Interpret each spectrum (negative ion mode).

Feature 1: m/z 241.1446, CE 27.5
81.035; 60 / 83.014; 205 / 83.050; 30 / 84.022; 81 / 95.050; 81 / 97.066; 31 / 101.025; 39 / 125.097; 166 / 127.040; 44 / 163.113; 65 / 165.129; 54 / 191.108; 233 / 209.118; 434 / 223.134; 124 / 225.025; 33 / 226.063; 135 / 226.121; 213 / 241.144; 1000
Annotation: Ion C13H21O4-, likely [M-H]- of C13H22O4; structure open. Confidence 0.98.
Peak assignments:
81.035: C5H5O-
83.014: C4H3O2-
83.050: C5H7O-
95.050: C6H7O-
97.066: C6H9O-
101.025: C4H5O3-
125.097: C8H13O-
127.040: C6H7O3-
163.113: C11H15O- loss of C2H6O3
165.129: C11H17O- loss of C2H4O3
191.108: C12H15O2- loss of CH6O2
209.118: C12H17O3- loss of CH4O
223.134: C13H19O3- loss of H2O
226.121: C12H18O4-•
241.144: C13H21O4- (precursor)

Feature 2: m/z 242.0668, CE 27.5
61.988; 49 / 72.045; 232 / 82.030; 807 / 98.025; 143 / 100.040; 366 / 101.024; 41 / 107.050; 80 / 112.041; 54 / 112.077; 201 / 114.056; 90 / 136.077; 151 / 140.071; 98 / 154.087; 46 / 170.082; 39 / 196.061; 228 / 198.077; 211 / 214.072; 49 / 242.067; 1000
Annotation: Composition C10H12NO6-; not identified further. Confidence 1.00.
Peak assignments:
72.045: C3H6NO-
82.030: C4H4NO-
98.025: C4H4NO2-
100.040: C4H6NO2-
101.024: C4H5O3-
107.050: C7H7O-
112.041: C5H6NO2-
112.077: C6H10NO-
114.056: C5H8NO2-
136.077: C8H10NO-
140.071: C7H10NO2-
154.087: C8H12NO2- loss of C2O4
170.082: C8H12NO3- loss of C2O3
196.061: C9H10NO4- loss of CH2O2
198.077: C9H12NO4- loss of CO2
214.072: C9H12NO5- loss of CO
242.067: C10H12NO6- (precursor)

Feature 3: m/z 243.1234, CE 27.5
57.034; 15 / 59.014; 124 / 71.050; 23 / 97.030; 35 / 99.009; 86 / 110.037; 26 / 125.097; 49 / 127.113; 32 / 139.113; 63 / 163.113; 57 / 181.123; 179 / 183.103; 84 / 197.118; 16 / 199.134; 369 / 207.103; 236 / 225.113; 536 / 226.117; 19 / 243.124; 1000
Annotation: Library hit: 4-Oxododecanedioic acid; C12H20O5; [M-H]-; O=C(O)CCCCCCCC(=O)CCC(=O)O. Lipid shorthand: FA 12:2;O3. Belongs to Organic acids and derivatives / Keto acids and derivatives.
Peak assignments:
57.034: C3H5O-
59.014: C2H3O2- acetate or sugar cross-ring ion
71.050: C4H7O-
97.030: C5H5O2-
99.009: C4H3O3- (piece *C(=O)CCC(=O)O)
125.097: C8H13O-
163.113: C11H15O- loss of CH4O4
181.123: C11H17O2- loss of CH2O3
197.118: C11H17O3- loss of CH2O2
199.134: C11H19O3- loss of CO2
207.103: C12H15O3- loss of 2 H2O
225.113: C12H17O4- loss of H2O
243.124: C12H19O5- (precursor)

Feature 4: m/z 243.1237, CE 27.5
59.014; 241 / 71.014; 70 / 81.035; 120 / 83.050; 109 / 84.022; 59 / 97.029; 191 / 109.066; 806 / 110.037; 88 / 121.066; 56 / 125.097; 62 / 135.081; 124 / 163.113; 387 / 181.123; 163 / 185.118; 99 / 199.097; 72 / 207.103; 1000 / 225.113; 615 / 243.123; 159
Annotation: Ion C12H19O5-, likely [M-H]- of C12H20O5; structure open. Confidence 0.99.
Peak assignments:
59.014: C2H3O2-
71.014: C3H3O2-
81.035: C5H5O-
83.050: C5H7O-
97.029: C5H5O2-
109.066: C7H9O-
121.066: C8H9O-
125.097: C8H13O-
135.081: C9H11O-
163.113: C11H15O- loss of CH4O4
181.123: C11H17O2- loss of CH2O3
185.118: C10H17O3- loss of C2H2O2
199.097: C10H15O4- loss of C2H4O
207.103: C12H15O3- loss of 2 H2O
225.113: C12H17O4- loss of H2O
243.123: C12H19O5- (precursor)
Candidates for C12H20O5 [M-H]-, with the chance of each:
O=C(O)CCCCCCC1C(=O)CC(O)C1O (in silico) (0.09)
4-Oxododecanedioic acid, O=C(O)CCCCCCCC(=O)CCC(=O)O (0.03)
not listed (0.88)

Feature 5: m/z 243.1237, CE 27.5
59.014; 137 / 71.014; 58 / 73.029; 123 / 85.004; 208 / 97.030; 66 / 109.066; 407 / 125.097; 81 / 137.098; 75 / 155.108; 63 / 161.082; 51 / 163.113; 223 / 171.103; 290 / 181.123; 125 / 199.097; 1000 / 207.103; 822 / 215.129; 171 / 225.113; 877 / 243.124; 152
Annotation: Ion C12H19O5-, likely [M-H]- of C12H20O5; structure open. Confidence 0.99.
Peak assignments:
59.014: C2H3O2-
71.014: C3H3O2-
73.029: C3H5O2-
97.030: C5H5O2-
109.066: C7H9O-
125.097: C8H13O-
137.098: C9H13O-
155.108: C9H15O2- loss of C3H4O3
161.082: C7H13O4- loss of C5H6O
163.113: C11H15O- loss of CH4O4
171.103: C9H15O3- loss of C3H4O2
181.123: C11H17O2- loss of CH2O3
199.097: C10H15O4- loss of C2H4O
207.103: C12H15O3- loss of 2 H2O
215.129: C11H19O4- loss of CO
225.113: C12H17O4- loss of H2O
243.124: C12H19O5- (precursor)

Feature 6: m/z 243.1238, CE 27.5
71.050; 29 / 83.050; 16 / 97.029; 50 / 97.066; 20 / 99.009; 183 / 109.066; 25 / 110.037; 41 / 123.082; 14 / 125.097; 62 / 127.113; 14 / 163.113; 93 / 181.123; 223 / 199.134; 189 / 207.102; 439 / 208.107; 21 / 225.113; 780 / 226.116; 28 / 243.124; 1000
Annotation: [M-H]- of 4-Oxododecanedioic acid (C12H20O5); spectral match. O=C(O)CCCCCCCC(=O)CCC(=O)O. Compound class: Organic acids and derivatives > Keto acids and derivatives.
Peak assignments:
71.050: C4H7O-
97.029: C5H5O2-
97.066: C6H9O-
99.009: C4H3O3- (piece *C(=O)CCC(=O)O)
109.066: C7H9O-
123.082: C8H11O-
125.097: C8H13O-
163.113: C11H15O- loss of CH4O4
181.123: C11H17O2- loss of CH2O3
199.134: C11H19O3- loss of CO2
207.102: C12H15O3- loss of 2 H2O
225.113: C12H17O4- loss of H2O
243.124: C12H19O5- (precursor)

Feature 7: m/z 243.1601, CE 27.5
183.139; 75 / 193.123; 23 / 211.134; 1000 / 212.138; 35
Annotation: Composition C13H23O4-; not identified further. Confidence 1.00.
Peak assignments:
183.139: C11H19O2- loss of C2H4O2
211.134: C12H19O3- loss of CH4O

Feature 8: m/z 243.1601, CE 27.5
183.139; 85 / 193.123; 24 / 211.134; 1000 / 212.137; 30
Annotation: Composition C13H23O4-; not identified further. Confidence 1.00.
Peak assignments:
183.139: C11H19O2- loss of C2H4O2
211.134: C12H19O3- loss of CH4O

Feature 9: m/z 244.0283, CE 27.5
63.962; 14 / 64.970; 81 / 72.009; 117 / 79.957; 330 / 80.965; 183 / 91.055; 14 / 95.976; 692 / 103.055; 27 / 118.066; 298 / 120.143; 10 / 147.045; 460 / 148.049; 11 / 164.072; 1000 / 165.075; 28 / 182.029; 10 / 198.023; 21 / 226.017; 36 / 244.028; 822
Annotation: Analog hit: 3-Phenyllactic acid sulfate | O=C(O)C(Cc1ccccc1)OS(=O)(=O)O | [M-H]- | delta -0.9840 | +HN -O. (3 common, 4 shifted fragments) Ion C9H10NO5S-, neutral C9H11NO5S. The scaffold is a hypothesis.
Peak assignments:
72.009: C2H2NO2-
103.055: C8H7-
118.066: C8H8N-
147.045: C9H7O2- loss of H3NO3S
164.072: C9H10NO2- loss of SO3
244.028: C9H10NO5S- (precursor)

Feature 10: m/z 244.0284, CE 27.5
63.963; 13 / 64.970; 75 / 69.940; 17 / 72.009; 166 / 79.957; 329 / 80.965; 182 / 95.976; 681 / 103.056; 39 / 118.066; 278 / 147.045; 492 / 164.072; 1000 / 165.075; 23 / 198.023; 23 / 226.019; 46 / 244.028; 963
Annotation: Level 3: related to the [M-H]- ion of 3-Phenyllactic acid sulfate, O=C(O)C(Cc1ccccc1)OS(=O)(=O)O, with +HN -O (-0.9840 Da). (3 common, 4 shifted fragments) So [M-H]- of C9H11NO5S. The scaffold is a hypothesis.
Peak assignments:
72.009: C2H2NO2-
103.056: C8H7-
118.066: C8H8N-
147.045: C9H7O2- loss of H3NO3S
164.072: C9H10NO2- loss of SO3
244.028: C9H10NO5S- (precursor)

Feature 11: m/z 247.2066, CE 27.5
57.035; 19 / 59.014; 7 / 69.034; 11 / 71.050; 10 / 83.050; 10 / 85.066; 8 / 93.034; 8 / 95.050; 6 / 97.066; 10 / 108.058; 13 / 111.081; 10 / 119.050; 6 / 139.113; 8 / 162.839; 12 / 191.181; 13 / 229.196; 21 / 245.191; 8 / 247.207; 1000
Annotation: Ion C17H27O-, likely [M-H]- of C17H28O; structure open. Confidence 0.94.
Peak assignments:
57.035: C3H5O-
69.034: C4H5O-
71.050: C4H7O-
83.050: C5H7O-
85.066: C5H9O-
93.034: C6H5O-
95.050: C6H7O-
97.066: C6H9O-
108.058: C7H8O-•
111.081: C7H11O-
119.050: C8H7O-
139.113: C9H15O-
191.181: C14H23- loss of C3H4O
229.196: C17H25- loss of H2O
247.207: C17H27O- (precursor)

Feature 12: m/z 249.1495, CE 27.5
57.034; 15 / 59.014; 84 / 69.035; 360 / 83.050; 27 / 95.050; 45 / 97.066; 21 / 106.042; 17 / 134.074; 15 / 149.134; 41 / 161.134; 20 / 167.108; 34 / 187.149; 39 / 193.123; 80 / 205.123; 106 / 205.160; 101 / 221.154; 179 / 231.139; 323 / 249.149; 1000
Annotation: Composition C15H21O3-; not identified further. Likely class: Fatty Acyls. Confidence 1.00.
Peak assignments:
57.034: C3H5O-
59.014: C2H3O2-
69.035: C4H5O-
83.050: C5H7O-
95.050: C6H7O-
97.066: C6H9O-
149.134: C11H17-
161.134: C12H17- loss of C3H4O3
167.108: C10H15O2- loss of C5H6O
187.149: C14H19- loss of CH2O3
193.123: C12H17O2- loss of C3H4O
205.123: C13H17O2- loss of C2H4O
205.160: C14H21O- loss of CO2
221.154: C14H21O2- loss of CO
231.139: C15H19O2- loss of H2O
249.149: C15H21O3- (precursor)

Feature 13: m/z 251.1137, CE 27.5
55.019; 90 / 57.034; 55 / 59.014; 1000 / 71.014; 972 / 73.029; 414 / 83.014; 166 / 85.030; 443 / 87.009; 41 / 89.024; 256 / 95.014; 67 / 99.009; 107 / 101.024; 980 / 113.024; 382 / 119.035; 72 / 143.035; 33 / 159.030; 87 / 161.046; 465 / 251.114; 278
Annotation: Composition C10H19O7-; not identified further. Confidence 1.00.
Peak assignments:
55.019: C3H3O-
57.034: C3H5O-
59.014: C2H3O2-
71.014: C3H3O2-
73.029: C3H5O2-
83.014: C4H3O2-
85.030: C4H5O2-
87.009: C3H3O3-
89.024: C3H5O3-
95.014: C5H3O2-
99.009: C4H3O3-
101.024: C4H5O3-
113.024: C5H5O3-
119.035: C4H7O4-
161.046: C6H9O5- loss of C4H10O2
251.114: C10H19O7- (precursor)

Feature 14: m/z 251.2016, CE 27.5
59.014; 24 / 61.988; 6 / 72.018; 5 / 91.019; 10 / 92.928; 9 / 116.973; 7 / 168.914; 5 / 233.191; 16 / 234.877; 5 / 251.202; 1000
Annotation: Composition C16H27O2-; not identified further. Confidence 0.98.
Peak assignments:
59.014: C2H3O2-
233.191: C16H25O- loss of H2O
251.202: C16H27O2- (precursor)

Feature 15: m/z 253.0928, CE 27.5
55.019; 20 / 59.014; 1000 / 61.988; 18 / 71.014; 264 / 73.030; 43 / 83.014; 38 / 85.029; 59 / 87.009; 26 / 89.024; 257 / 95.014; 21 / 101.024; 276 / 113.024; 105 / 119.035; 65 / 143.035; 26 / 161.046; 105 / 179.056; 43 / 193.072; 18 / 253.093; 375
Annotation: Composition C9H17O8-; not identified further. Likely class: Glycerolipids. Confidence 1.00.
Peak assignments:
59.014: C2H3O2-
71.014: C3H3O2-
73.030: C3H5O2-
85.029: C4H5O2-
89.024: C3H5O3-
101.024: C4H5O3-
113.024: C5H5O3-
119.035: C4H7O4-
161.046: C6H9O5- loss of C3H8O3
179.056: C6H11O6- loss of C3H6O2
253.093: C9H17O8- (precursor)

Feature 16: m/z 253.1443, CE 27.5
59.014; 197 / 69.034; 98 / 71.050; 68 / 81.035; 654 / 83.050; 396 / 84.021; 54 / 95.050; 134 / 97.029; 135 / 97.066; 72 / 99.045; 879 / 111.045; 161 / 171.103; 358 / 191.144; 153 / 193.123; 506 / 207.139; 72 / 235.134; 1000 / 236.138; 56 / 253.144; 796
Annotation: Composition C14H21O4-; not identified further. Confidence 1.00.
Peak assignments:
59.014: C2H3O2-
69.034: C4H5O-
71.050: C4H7O-
81.035: C5H5O-
83.050: C5H7O-
95.050: C6H7O-
97.029: C5H5O2-
97.066: C6H9O-
99.045: C5H7O2-
111.045: C6H7O2-
171.103: C9H15O3- loss of C5H6O
191.144: C13H19O- loss of CH2O3
193.123: C12H17O2- loss of C2H4O2
207.139: C13H19O2- loss of CH2O2
235.134: C14H19O3- loss of H2O
253.144: C14H21O4- (precursor)

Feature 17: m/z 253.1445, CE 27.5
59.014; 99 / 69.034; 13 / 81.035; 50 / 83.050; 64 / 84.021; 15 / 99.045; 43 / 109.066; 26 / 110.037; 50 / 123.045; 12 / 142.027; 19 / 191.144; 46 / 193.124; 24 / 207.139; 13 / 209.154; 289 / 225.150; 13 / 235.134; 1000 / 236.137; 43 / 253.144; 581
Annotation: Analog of 5-(4-methyl-5-oxo-2H-furan-3-yl)pentanoic acid (CC1=C(CCCCC(=O)O)COC1=O); mass difference +56.0626, +C4H8. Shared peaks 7, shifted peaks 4. Ion C14H21O4-, neutral C14H22O4. The link is tentative.
Peak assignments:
59.014: C2H3O2-
69.034: C4H5O-
81.035: C5H5O-
83.050: C5H7O-
109.066: C7H9O-
123.045: C7H7O2-
191.144: C13H19O- loss of CH2O3
207.139: C13H19O2- loss of CH2O2
209.154: C13H21O2- loss of CO2
235.134: C14H19O3- loss of H2O
253.144: C14H21O4- (precursor)

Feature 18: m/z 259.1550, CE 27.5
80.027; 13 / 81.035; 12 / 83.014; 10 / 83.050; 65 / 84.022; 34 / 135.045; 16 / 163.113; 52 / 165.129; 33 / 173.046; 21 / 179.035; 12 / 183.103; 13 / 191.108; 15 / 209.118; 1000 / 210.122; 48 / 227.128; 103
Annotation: Ion C13H23O5-, likely [M-H]- of C13H24O5; structure open. Confidence 0.99.
Peak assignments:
83.050: C5H7O-
163.113: C11H15O- loss of C2H8O4
209.118: C12H17O3- loss of CH6O2
227.128: C12H19O4- loss of CH4O

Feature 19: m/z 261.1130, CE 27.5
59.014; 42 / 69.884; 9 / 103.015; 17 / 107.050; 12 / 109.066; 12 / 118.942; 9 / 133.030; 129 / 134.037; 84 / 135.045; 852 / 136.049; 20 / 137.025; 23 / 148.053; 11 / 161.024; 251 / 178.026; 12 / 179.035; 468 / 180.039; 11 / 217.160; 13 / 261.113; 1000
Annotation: Ion C15H17O4-, likely [M-H]- of C15H18O4; structure open. Likely class: Cinnamic acids and derivatives. Confidence 0.99.
Peak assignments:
59.014: C2H3O2-
133.030: C8H5O2-
135.045: C8H7O2-
161.024: C9H5O3-
179.035: C9H7O4- loss of C6H10
261.113: C15H17O4- (precursor)
Candidates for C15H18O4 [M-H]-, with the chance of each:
CCC=CCCOC(=O)C=Cc1ccc(O)c(O)c1 (in silico) (0.16)
cyclohexyl (E)-3-(3,4-dihydroxyphenyl)prop-2-enoate, O=C(C=Cc1ccc(O)c(O)c1)OC1CCCCC1 (0.13)
not listed (0.71)

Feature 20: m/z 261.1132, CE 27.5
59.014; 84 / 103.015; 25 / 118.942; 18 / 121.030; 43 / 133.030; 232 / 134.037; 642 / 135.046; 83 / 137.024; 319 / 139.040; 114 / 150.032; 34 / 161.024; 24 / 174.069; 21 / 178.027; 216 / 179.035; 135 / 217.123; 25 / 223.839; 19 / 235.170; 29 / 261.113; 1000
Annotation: Ion C15H17O4-, likely [M-H]- of C15H18O4; structure open. Likely class: Cinnamic acids and derivatives. Confidence 0.99.
Peak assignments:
59.014: C2H3O2-
121.030: C7H5O2-
133.030: C8H5O2-
134.037: C8H6O2-•
135.046: C8H7O2-
137.024: C7H5O3-
139.040: C7H7O3-
178.027: C9H6O4-•
179.035: C9H7O4- loss of C6H10
261.113: C15H17O4- (precursor)
Candidates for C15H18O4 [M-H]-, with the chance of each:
CCCC=CCOC(=O)C=Cc1ccc(O)c(O)c1 (in silico) (0.11)
cyclohexyl (E)-3-(3,4-dihydroxyphenyl)prop-2-enoate, O=C(C=Cc1ccc(O)c(O)c1)OC1CCCCC1 (0.04)
not listed (0.85)
